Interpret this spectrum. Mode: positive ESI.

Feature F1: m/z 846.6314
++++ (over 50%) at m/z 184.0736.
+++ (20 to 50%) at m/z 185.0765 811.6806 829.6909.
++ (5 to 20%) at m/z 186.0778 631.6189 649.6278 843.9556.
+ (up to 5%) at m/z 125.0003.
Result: [M+H]+ of PC O-42:7, C50H88NO7P (rule-based lipid annotation). Retention time: 497 s.
Peak assignments: 125.0003: C2H6O4P+; 184.0736: C5H15NO4P+; 649.6278: C46H81O+

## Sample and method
Source: Mus musculus
Health: diabetic
Material: Sciatic Nerve
Method: positive ion mode
Genotype: db/db diabetic
Title: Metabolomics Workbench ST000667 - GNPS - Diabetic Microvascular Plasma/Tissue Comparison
